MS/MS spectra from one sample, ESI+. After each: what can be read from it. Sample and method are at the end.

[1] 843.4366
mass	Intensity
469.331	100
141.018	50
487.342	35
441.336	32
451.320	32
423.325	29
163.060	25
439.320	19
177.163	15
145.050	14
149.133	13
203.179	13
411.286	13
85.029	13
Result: C42H67O17+; most likely C42H66O17 as [M+H]+. No structure assigned. (p = 0.92). Retention 328 s.
Annotated peaks: 487.342 C30H47O5+; 469.331 C30H45O4+; 451.320 C30H43O3+; 441.336 C29H45O3+; 439.320 C29H43O3+; 423.325 C29H43O2+; 203.179 C15H23+; 177.163 C13H21+; 163.060 C6H11O5+; 149.133 C11H17+; 145.050 C6H9O4+; 141.018 C6H5O4+; 85.029 C4H5O2+

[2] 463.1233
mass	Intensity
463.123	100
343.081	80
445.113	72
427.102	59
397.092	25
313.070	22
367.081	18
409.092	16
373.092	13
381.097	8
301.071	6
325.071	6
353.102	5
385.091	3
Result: Ion formula C22H23O11+; adduct and structure open. Likely class: Flavonoids. (p = 1.00). Retention 328 s.
Annotated peaks: 463.123 precursor; 445.113 C22H21O10+ (H2O lost); 427.102 C22H19O9+ (2 H2O lost); 409.092 C22H17O8+ (3 H2O lost); 397.092 C21H17O8+ (CH6O3 lost); 381.097 C21H17O7+ (CH6O4 lost); 373.092 C19H17O8+ (C3H6O3 lost); 367.081 C20H15O7+ (C2H8O4 lost); 353.102 C20H17O6+ (C2H6O5 lost); 343.081 C18H15O7+ (C4H8O4 lost); 325.071 C18H13O6+ (C4H10O5 lost); 313.070 C17H13O6+ (C5H10O5 lost); 301.071 C16H13O6+ (C6H10O5 lost)

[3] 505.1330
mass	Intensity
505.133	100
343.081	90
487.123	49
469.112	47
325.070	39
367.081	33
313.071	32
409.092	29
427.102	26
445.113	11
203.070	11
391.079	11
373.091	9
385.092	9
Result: Ion formula C24H25O12+; adduct and structure open. May be an in-source fragment. (p = 1.00). Retention 329 s.
Annotated peaks: 505.133 precursor; 487.123 C24H23O11+ (H2O lost); 469.112 C24H21O10+ (2 H2O lost); 445.113 C22H21O10+ (C2H4O2 lost); 427.102 C22H19O9+ (C2H6O3 lost); 409.092 C22H17O8+ (C2H8O4 lost); 385.092 C20H17O8+ (C4H8O4 lost); 373.091 C19H17O8+ (C5H8O4 lost); 367.081 C20H15O7+ (C4H10O5 lost); 343.081 C18H15O7+ (C6H10O5 lost); 325.070 C18H13O6+ (C6H12O6 lost); 313.071 C17H13O6+ (C7H12O6 lost); 203.070 C12H11O3+

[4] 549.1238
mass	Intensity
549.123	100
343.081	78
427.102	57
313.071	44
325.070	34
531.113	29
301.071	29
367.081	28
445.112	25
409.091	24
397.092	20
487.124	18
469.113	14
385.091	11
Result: C25H25O14+; most likely C25H24O14 as [M+H]+. No structure assigned. Likely class: Flavonoids. (p = 0.99). Retention 329 s.
Annotated peaks: 549.123 precursor; 531.113 C25H23O13+ (H2O lost); 487.124 C24H23O11+ (CH2O3 lost); 469.113 C24H21O10+ (CH4O4 lost); 445.112 C22H21O10+ (C3H4O4 lost); 427.102 C22H19O9+ (C3H6O5 lost); 409.091 C22H17O8+ (C3H8O6 lost); 397.092 C21H17O8+ (C4H8O6 lost); 385.091 C20H17O8+ (C5H8O6 lost); 367.081 C20H15O7+ (C5H10O7 lost); 343.081 C18H15O7+; 325.070 C18H13O6+; 313.071 C17H13O6+; 301.071 C16H13O6+

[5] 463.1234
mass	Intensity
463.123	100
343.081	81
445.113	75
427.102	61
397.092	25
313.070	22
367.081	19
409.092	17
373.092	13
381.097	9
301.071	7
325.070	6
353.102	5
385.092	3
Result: Ion formula C22H23O11+; adduct and structure open. Likely class: Flavonoids. (p = 1.00). Retention 330 s.
Annotated peaks: 463.123 precursor; 445.113 C22H21O10+ (H2O lost); 427.102 C22H19O9+ (2 H2O lost); 409.092 C22H17O8+ (3 H2O lost); 397.092 C21H17O8+ (CH6O3 lost); 381.097 C21H17O7+ (CH6O4 lost); 373.092 C19H17O8+ (C3H6O3 lost); 367.081 C20H15O7+ (C2H8O4 lost); 353.102 C20H17O6+ (C2H6O5 lost); 343.081 C18H15O7+ (C4H8O4 lost); 325.070 C18H13O6+ (C4H10O5 lost); 313.070 C17H13O6+ (C5H10O5 lost); 301.071 C16H13O6+ (C6H10O5 lost)

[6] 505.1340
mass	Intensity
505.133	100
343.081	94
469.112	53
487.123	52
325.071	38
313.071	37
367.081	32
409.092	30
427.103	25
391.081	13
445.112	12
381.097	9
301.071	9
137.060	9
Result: Ion formula C24H25O12+; adduct and structure open. May be an in-source fragment. (p = 1.00). Retention 330 s.
Annotated peaks: 505.133 precursor; 487.123 C24H23O11+ (H2O lost); 469.112 C24H21O10+ (2 H2O lost); 445.112 C22H21O10+ (C2H4O2 lost); 427.103 C22H19O9+ (C2H6O3 lost); 409.092 C22H17O8+ (C2H8O4 lost); 391.081 C22H15O7+ (C2H10O5 lost); 381.097 C21H17O7+ (C3H8O5 lost); 367.081 C20H15O7+ (C4H10O5 lost); 343.081 C18H15O7+ (C6H10O5 lost); 325.071 C18H13O6+ (C6H12O6 lost); 313.071 C17H13O6+ (C7H12O6 lost); 301.071 C16H13O6+; 137.060 C8H9O2+

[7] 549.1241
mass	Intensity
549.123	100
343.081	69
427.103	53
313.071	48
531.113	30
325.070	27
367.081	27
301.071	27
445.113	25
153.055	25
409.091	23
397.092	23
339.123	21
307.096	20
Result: C25H25O14+; most likely C25H24O14 as [M+H]+. No structure assigned. Likely class: Flavonoids. (p = 0.97). Retention 330 s.
Annotated peaks: 549.123 precursor; 531.113 C25H23O13+ (H2O lost); 445.113 C22H21O10+ (C3H4O4 lost); 427.103 C22H19O9+ (C3H6O5 lost); 409.091 C22H17O8+ (C3H8O6 lost); 397.092 C21H17O8+ (C4H8O6 lost); 367.081 C20H15O7+ (C5H10O7 lost); 343.081 C18H15O7+; 339.123 C20H19O5+; 325.070 C18H13O6+; 313.071 C17H13O6+; 307.096 C19H15O4+; 301.071 C16H13O6+; 153.055 C8H9O3+

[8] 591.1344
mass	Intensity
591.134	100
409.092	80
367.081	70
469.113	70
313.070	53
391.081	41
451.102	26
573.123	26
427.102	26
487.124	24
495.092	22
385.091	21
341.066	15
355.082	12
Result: C27H27O15+; most likely C27H26O15 as [M+H]+. No structure assigned. Likely class: Flavonoids. (p = 0.99). Retention 331 s.
Annotated peaks: 591.134 precursor; 573.123 C27H25O14+ (H2O lost); 495.092 C25H19O11+ (C2H8O4 lost); 487.124 C24H23O11+ (C3H4O4 lost); 469.113 C24H21O10+ (C3H6O5 lost); 451.102 C24H19O9+ (C3H8O6 lost); 427.102 C22H19O9+ (C5H8O6 lost); 409.092 C22H17O8+ (C5H10O7 lost); 391.081 C22H15O7+; 385.091 C20H17O8+; 367.081 C20H15O7+; 355.082 C19H15O7+; 341.066 C18H13O7+; 313.070 C17H13O6+

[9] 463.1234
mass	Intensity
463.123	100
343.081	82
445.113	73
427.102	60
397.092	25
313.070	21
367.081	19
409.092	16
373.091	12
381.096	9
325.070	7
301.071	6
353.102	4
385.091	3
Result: Ion formula C22H23O11+; adduct and structure open. Likely class: Flavonoids. (p = 1.00). Retention 331 s.
Annotated peaks: 463.123 precursor; 445.113 C22H21O10+ (H2O lost); 427.102 C22H19O9+ (2 H2O lost); 409.092 C22H17O8+ (3 H2O lost); 397.092 C21H17O8+ (CH6O3 lost); 381.096 C21H17O7+ (CH6O4 lost); 373.091 C19H17O8+ (C3H6O3 lost); 367.081 C20H15O7+ (C2H8O4 lost); 353.102 C20H17O6+ (C2H6O5 lost); 343.081 C18H15O7+ (C4H8O4 lost); 325.070 C18H13O6+ (C4H10O5 lost); 313.070 C17H13O6+ (C5H10O5 lost); 301.071 C16H13O6+ (C6H10O5 lost)

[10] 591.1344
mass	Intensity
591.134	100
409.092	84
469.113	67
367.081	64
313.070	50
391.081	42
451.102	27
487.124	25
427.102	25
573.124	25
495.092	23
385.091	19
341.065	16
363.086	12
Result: C27H27O15+; most likely C27H26O15 as [M+H]+. No structure assigned. Likely class: Flavonoids. (p = 0.99). Retention 332 s.
Annotated peaks: 591.134 precursor; 573.124 C27H25O14+ (H2O lost); 495.092 C25H19O11+ (C2H8O4 lost); 487.124 C24H23O11+ (C3H4O4 lost); 469.113 C24H21O10+ (C3H6O5 lost); 451.102 C24H19O9+ (C3H8O6 lost); 427.102 C22H19O9+ (C5H8O6 lost); 409.092 C22H17O8+ (C5H10O7 lost); 391.081 C22H15O7+; 385.091 C20H17O8+; 367.081 C20H15O7+; 363.086 C21H15O6+; 341.065 C18H13O7+; 313.070 C17H13O6+

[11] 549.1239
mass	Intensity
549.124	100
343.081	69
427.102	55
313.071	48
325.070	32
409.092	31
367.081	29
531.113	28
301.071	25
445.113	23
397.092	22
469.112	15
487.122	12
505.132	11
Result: C25H25O14+; most likely C25H24O14 as [M+H]+. No structure assigned. Likely class: Flavonoids. (p = 0.99). Retention 332 s.
Annotated peaks: 549.124 precursor; 531.113 C25H23O13+ (H2O lost); 505.132 C24H25O12+ (CO2 lost); 487.122 C24H23O11+ (CH2O3 lost); 469.112 C24H21O10+ (CH4O4 lost); 445.113 C22H21O10+ (C3H4O4 lost); 427.102 C22H19O9+ (C3H6O5 lost); 409.092 C22H17O8+ (C3H8O6 lost); 397.092 C21H17O8+ (C4H8O6 lost); 367.081 C20H15O7+ (C5H10O7 lost); 343.081 C18H15O7+; 325.070 C18H13O6+; 313.071 C17H13O6+; 301.071 C16H13O6+

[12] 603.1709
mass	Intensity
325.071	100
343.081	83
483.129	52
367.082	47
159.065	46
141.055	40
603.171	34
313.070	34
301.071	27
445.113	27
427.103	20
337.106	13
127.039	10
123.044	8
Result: C29H31O14+; most likely C29H30O14 as [M+H]+. No structure assigned. Likely class: Flavonoids. (p = 0.88). Retention 332 s.
Annotated peaks: 603.171 precursor; 483.129 C25H23O10+ (C4H8O4 lost); 445.113 C22H21O10+ (C7H10O4 lost); 427.103 C22H19O9+ (C7H12O5 lost); 367.082 C20H15O7+; 343.081 C18H15O7+; 337.106 C20H17O5+; 325.071 C18H13O6+; 313.070 C17H13O6+; 301.071 C16H13O6+; 159.065 C7H11O4+; 141.055 C7H9O3+; 127.039 C6H7O3+; 123.044 C7H7O2+

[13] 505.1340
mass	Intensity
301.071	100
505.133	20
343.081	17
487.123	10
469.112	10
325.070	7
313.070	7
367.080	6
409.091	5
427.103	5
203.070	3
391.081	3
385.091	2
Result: Ion formula C24H25O12+; adduct and structure open. May be an in-source fragment. (p = 1.00). Retention 332 s.
Annotated peaks: 505.133 precursor; 487.123 C24H23O11+ (H2O lost); 469.112 C24H21O10+ (2 H2O lost); 427.103 C22H19O9+ (C2H6O3 lost); 409.091 C22H17O8+ (C2H8O4 lost); 367.080 C20H15O7+ (C4H10O5 lost); 343.081 C18H15O7+ (C6H10O5 lost); 325.070 C18H13O6+ (C6H12O6 lost); 313.070 C17H13O6+ (C7H12O6 lost); 301.071 C16H13O6+

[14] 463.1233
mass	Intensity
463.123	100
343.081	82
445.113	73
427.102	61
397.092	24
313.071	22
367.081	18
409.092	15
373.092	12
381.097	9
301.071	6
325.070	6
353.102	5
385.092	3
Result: Ion formula C22H23O11+; adduct and structure open. Likely class: Flavonoids. (p = 1.00). Retention 332 s.
Annotated peaks: 463.123 precursor; 445.113 C22H21O10+ (H2O lost); 427.102 C22H19O9+ (2 H2O lost); 409.092 C22H17O8+ (3 H2O lost); 397.092 C21H17O8+ (CH6O3 lost); 381.097 C21H17O7+ (CH6O4 lost); 373.092 C19H17O8+ (C3H6O3 lost); 367.081 C20H15O7+ (C2H8O4 lost); 353.102 C20H17O6+ (C2H6O5 lost); 343.081 C18H15O7+ (C4H8O4 lost); 325.070 C18H13O6+ (C4H10O5 lost); 313.071 C17H13O6+ (C5H10O5 lost); 301.071 C16H13O6+ (C6H10O5 lost)

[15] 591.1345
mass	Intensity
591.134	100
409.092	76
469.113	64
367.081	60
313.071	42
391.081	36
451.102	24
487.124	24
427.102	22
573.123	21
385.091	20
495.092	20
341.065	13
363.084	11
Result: C27H27O15+; most likely C27H26O15 as [M+H]+. No structure assigned. Likely class: Flavonoids. (p = 0.99). Retention 333 s.
Annotated peaks: 591.134 precursor; 573.123 C27H25O14+ (H2O lost); 495.092 C25H19O11+ (C2H8O4 lost); 487.124 C24H23O11+ (C3H4O4 lost); 469.113 C24H21O10+ (C3H6O5 lost); 451.102 C24H19O9+ (C3H8O6 lost); 427.102 C22H19O9+ (C5H8O6 lost); 409.092 C22H17O8+ (C5H10O7 lost); 391.081 C22H15O7+; 385.091 C20H17O8+; 367.081 C20H15O7+; 341.065 C18H13O7+; 313.071 C17H13O6+

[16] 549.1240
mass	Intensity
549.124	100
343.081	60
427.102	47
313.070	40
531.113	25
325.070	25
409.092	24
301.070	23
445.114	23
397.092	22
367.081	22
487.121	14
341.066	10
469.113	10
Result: C25H25O14+; most likely C25H24O14 as [M+H]+. No structure assigned. Likely class: Flavonoids. (p = 0.99). Retention 333 s.
Annotated peaks: 549.124 precursor; 531.113 C25H23O13+ (H2O lost); 487.121 C24H23O11+ (CH2O3 lost); 469.113 C24H21O10+ (CH4O4 lost); 445.114 C22H21O10+ (C3H4O4 lost); 427.102 C22H19O9+ (C3H6O5 lost); 409.092 C22H17O8+ (C3H8O6 lost); 397.092 C21H17O8+ (C4H8O6 lost); 367.081 C20H15O7+ (C5H10O7 lost); 343.081 C18H15O7+; 341.066 C18H13O7+; 325.070 C18H13O6+; 313.070 C17H13O6+; 301.070 C16H13O6+

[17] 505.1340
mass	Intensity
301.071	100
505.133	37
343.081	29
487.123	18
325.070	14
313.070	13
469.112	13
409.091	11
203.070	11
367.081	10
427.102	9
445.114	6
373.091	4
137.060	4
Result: Ion formula C24H25O12+; adduct and structure open. May be an in-source fragment. (p = 1.00). Retention 333 s.
Annotated peaks: 505.133 precursor; 487.123 C24H23O11+ (H2O lost); 469.112 C24H21O10+ (2 H2O lost); 445.114 C22H21O10+ (C2H4O2 lost); 427.102 C22H19O9+ (C2H6O3 lost); 409.091 C22H17O8+ (C2H8O4 lost); 373.091 C19H17O8+ (C5H8O4 lost); 367.081 C20H15O7+ (C4H10O5 lost); 343.081 C18H15O7+ (C6H10O5 lost); 325.070 C18H13O6+ (C6H12O6 lost); 313.070 C17H13O6+ (C7H12O6 lost); 301.071 C16H13O6+; 203.070 C12H11O3+

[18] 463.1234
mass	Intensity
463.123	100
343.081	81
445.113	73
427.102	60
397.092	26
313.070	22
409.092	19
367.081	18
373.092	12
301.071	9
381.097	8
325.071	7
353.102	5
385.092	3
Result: Ion formula C22H23O11+; adduct and structure open. Likely class: Flavonoids. (p = 1.00). Retention 334 s.
Annotated peaks: 463.123 precursor; 445.113 C22H21O10+ (H2O lost); 427.102 C22H19O9+ (2 H2O lost); 409.092 C22H17O8+ (3 H2O lost); 397.092 C21H17O8+ (CH6O3 lost); 381.097 C21H17O7+ (CH6O4 lost); 373.092 C19H17O8+ (C3H6O3 lost); 367.081 C20H15O7+ (C2H8O4 lost); 353.102 C20H17O6+ (C2H6O5 lost); 343.081 C18H15O7+ (C4H8O4 lost); 325.071 C18H13O6+ (C4H10O5 lost); 313.070 C17H13O6+ (C5H10O5 lost); 301.071 C16H13O6+ (C6H10O5 lost)

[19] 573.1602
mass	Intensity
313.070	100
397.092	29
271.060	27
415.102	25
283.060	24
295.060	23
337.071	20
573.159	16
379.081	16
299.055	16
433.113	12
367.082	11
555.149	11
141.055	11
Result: Ion formula C28H29O13+; adduct and structure open. Likely class: Flavonoids. (p = 0.97). Retention 334 s.
Annotated peaks: 573.159 precursor; 555.149 C28H27O12+ (H2O lost); 433.113 C21H21O10+ (C7H8O3 lost); 415.102 C21H19O9+ (C7H10O4 lost); 397.092 C21H17O8+ (C7H12O5 lost); 379.081 C21H15O7+ (C7H14O6 lost); 367.082 C20H15O7+; 337.071 C19H13O6+; 313.070 C17H13O6+; 299.055 C16H11O6+; 295.060 C17H11O5+; 283.060 C16H11O5+; 271.060 C15H11O5+; 141.055 C7H9O3+

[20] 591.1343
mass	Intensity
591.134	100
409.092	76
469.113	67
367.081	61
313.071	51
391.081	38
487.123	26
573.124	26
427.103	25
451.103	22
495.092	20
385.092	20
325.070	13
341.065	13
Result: C27H27O15+; most likely C27H26O15 as [M+H]+. No structure assigned. Likely class: Flavonoids. (p = 0.99). Retention 334 s.
Annotated peaks: 591.134 precursor; 573.124 C27H25O14+ (H2O lost); 495.092 C25H19O11+ (C2H8O4 lost); 487.123 C24H23O11+ (C3H4O4 lost); 469.113 C24H21O10+ (C3H6O5 lost); 451.103 C24H19O9+ (C3H8O6 lost); 427.103 C22H19O9+ (C5H8O6 lost); 409.092 C22H17O8+ (C5H10O7 lost); 391.081 C22H15O7+; 385.092 C20H17O8+; 367.081 C20H15O7+; 341.065 C18H13O7+; 325.070 C18H13O6+; 313.071 C17H13O6+

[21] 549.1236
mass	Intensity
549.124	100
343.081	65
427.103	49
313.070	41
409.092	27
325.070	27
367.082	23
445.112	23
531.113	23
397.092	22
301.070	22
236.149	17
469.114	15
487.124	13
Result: C25H25O14+; most likely C25H24O14 as [M+H]+. No structure assigned. Likely class: Flavonoids. (p = 0.99). Retention 334 s.
Annotated peaks: 549.124 precursor; 531.113 C25H23O13+ (H2O lost); 487.124 C24H23O11+ (CH2O3 lost); 469.114 C24H21O10+ (CH4O4 lost); 445.112 C22H21O10+ (C3H4O4 lost); 427.103 C22H19O9+ (C3H6O5 lost); 409.092 C22H17O8+ (C3H8O6 lost); 397.092 C21H17O8+ (C4H8O6 lost); 367.082 C20H15O7+ (C5H10O7 lost); 343.081 C18H15O7+; 325.070 C18H13O6+; 313.070 C17H13O6+; 301.070 C16H13O6+

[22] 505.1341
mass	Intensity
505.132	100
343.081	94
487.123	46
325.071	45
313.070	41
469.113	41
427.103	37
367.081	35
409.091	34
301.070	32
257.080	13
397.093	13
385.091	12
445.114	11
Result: Ion formula C24H25O12+; adduct and structure open. May be an in-source fragment. (p = 1.00). Retention 334 s.
Annotated peaks: 505.132 precursor; 487.123 C24H23O11+ (H2O lost); 469.113 C24H21O10+ (2 H2O lost); 445.114 C22H21O10+ (C2H4O2 lost); 427.103 C22H19O9+ (C2H6O3 lost); 409.091 C22H17O8+ (C2H8O4 lost); 397.093 C21H17O8+ (C3H8O4 lost); 385.091 C20H17O8+ (C4H8O4 lost); 367.081 C20H15O7+ (C4H10O5 lost); 343.081 C18H15O7+ (C6H10O5 lost); 325.071 C18H13O6+ (C6H12O6 lost); 313.070 C17H13O6+ (C7H12O6 lost); 301.070 C16H13O6+; 257.080 C15H13O4+

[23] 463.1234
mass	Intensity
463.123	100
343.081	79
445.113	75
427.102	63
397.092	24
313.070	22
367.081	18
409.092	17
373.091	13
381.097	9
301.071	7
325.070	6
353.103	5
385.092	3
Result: Ion formula C22H23O11+; adduct and structure open. Likely class: Flavonoids. (p = 1.00). Retention 335 s.
Annotated peaks: 463.123 precursor; 445.113 C22H21O10+ (H2O lost); 427.102 C22H19O9+ (2 H2O lost); 409.092 C22H17O8+ (3 H2O lost); 397.092 C21H17O8+ (CH6O3 lost); 381.097 C21H17O7+ (CH6O4 lost); 373.091 C19H17O8+ (C3H6O3 lost); 367.081 C20H15O7+ (C2H8O4 lost); 353.103 C20H17O6+ (C2H6O5 lost); 343.081 C18H15O7+ (C4H8O4 lost); 325.070 C18H13O6+ (C4H10O5 lost); 313.070 C17H13O6+ (C5H10O5 lost); 301.071 C16H13O6+ (C6H10O5 lost)

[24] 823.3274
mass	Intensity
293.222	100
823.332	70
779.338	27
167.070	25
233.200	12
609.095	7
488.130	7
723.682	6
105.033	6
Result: Unassigned. Retention 335 s.

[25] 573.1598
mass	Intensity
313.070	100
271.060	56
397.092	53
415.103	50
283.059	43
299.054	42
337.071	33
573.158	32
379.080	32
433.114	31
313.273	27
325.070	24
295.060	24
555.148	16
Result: C28H29O13+; most likely C28H28O13 as [M+H]+. No structure assigned. Likely class: Flavonoids. (p = 0.85). Retention 335 s.
Annotated peaks: 573.158 precursor; 555.148 C28H27O12+ (H2O lost); 433.114 C21H21O10+ (C7H8O3 lost); 415.103 C21H19O9+ (C7H10O4 lost); 397.092 C21H17O8+ (C7H12O5 lost); 379.080 C21H15O7+ (C7H14O6 lost); 337.071 C19H13O6+; 325.070 C18H13O6+; 313.070 C17H13O6+; 299.054 C16H11O6+; 295.060 C17H11O5+; 283.059 C16H11O5+; 271.060 C15H11O5+

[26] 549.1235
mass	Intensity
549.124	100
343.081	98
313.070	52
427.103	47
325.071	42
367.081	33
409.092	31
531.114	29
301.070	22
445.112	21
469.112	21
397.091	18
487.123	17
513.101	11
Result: C25H25O14+; most likely C25H24O14 as [M+H]+. No structure assigned. Likely class: Flavonoids. (p = 1.00). Retention 336 s.
Annotated peaks: 549.124 precursor; 531.114 C25H23O13+ (H2O lost); 513.101 C25H21O12+ (2 H2O lost); 487.123 C24H23O11+ (CH2O3 lost); 469.112 C24H21O10+ (CH4O4 lost); 445.112 C22H21O10+ (C3H4O4 lost); 427.103 C22H19O9+ (C3H6O5 lost); 409.092 C22H17O8+ (C3H8O6 lost); 397.091 C21H17O8+ (C4H8O6 lost); 367.081 C20H15O7+ (C5H10O7 lost); 343.081 C18H15O7+; 325.071 C18H13O6+; 313.070 C17H13O6+; 301.070 C16H13O6+

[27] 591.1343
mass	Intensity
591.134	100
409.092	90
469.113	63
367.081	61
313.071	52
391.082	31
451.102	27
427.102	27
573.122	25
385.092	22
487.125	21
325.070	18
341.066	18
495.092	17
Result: C27H27O15+; most likely C27H26O15 as [M+H]+. No structure assigned. Likely class: Flavonoids. (p = 0.99). Retention 336 s.
Annotated peaks: 591.134 precursor; 573.122 C27H25O14+ (H2O lost); 495.092 C25H19O11+ (C2H8O4 lost); 487.125 C24H23O11+ (C3H4O4 lost); 469.113 C24H21O10+ (C3H6O5 lost); 451.102 C24H19O9+ (C3H8O6 lost); 427.102 C22H19O9+ (C5H8O6 lost); 409.092 C22H17O8+ (C5H10O7 lost); 391.082 C22H15O7+; 385.092 C20H17O8+; 367.081 C20H15O7+; 341.066 C18H13O7+; 325.070 C18H13O6+; 313.071 C17H13O6+

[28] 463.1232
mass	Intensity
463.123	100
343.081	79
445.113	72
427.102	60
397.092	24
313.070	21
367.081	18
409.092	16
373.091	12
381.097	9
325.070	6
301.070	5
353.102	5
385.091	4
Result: Ion formula C22H23O11+; adduct and structure open. Likely class: Flavonoids. (p = 1.00). Retention 336 s.
Annotated peaks: 463.123 precursor; 445.113 C22H21O10+ (H2O lost); 427.102 C22H19O9+ (2 H2O lost); 409.092 C22H17O8+ (3 H2O lost); 397.092 C21H17O8+ (CH6O3 lost); 385.091 C20H17O8+ (C2H6O3 lost); 381.097 C21H17O7+ (CH6O4 lost); 373.091 C19H17O8+ (C3H6O3 lost); 367.081 C20H15O7+ (C2H8O4 lost); 353.102 C20H17O6+ (C2H6O5 lost); 343.081 C18H15O7+ (C4H8O4 lost); 325.070 C18H13O6+ (C4H10O5 lost); 313.070 C17H13O6+ (C5H10O5 lost); 301.070 C16H13O6+ (C6H10O5 lost)

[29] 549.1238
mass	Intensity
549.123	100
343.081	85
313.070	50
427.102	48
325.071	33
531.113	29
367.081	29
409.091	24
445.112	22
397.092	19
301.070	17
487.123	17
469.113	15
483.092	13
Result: C25H25O14+; most likely C25H24O14 as [M+H]+. No structure assigned. Likely class: Flavonoids. (p = 1.00). Retention 337 s.
Annotated peaks: 549.123 precursor; 531.113 C25H23O13+ (H2O lost); 487.123 C24H23O11+ (CH2O3 lost); 483.092 C24H19O11+ (CH6O3 lost); 469.113 C24H21O10+ (CH4O4 lost); 445.112 C22H21O10+ (C3H4O4 lost); 427.102 C22H19O9+ (C3H6O5 lost); 409.091 C22H17O8+ (C3H8O6 lost); 397.092 C21H17O8+ (C4H8O6 lost); 367.081 C20H15O7+ (C5H10O7 lost); 343.081 C18H15O7+; 325.071 C18H13O6+; 313.070 C17H13O6+; 301.070 C16H13O6+

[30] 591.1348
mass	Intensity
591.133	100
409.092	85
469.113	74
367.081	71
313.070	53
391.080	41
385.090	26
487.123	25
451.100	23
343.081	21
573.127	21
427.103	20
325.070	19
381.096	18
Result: C27H27O15+; most likely C27H26O15 as [M+H]+. No structure assigned. Likely class: Flavonoids. (p = 0.99). Retention 337 s.
Annotated peaks: 591.133 precursor; 573.127 C27H25O14+ (H2O lost); 487.123 C24H23O11+ (C3H4O4 lost); 469.113 C24H21O10+ (C3H6O5 lost); 451.100 C24H19O9+ (C3H8O6 lost); 427.103 C22H19O9+ (C5H8O6 lost); 409.092 C22H17O8+ (C5H10O7 lost); 391.080 C22H15O7+; 385.090 C20H17O8+; 381.096 C21H17O7+; 367.081 C20H15O7+; 343.081 C18H15O7+; 325.070 C18H13O6+; 313.070 C17H13O6+

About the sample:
Organism or sample type: Cytisus scoparius
MS platform: Orbitrap Fusion
Study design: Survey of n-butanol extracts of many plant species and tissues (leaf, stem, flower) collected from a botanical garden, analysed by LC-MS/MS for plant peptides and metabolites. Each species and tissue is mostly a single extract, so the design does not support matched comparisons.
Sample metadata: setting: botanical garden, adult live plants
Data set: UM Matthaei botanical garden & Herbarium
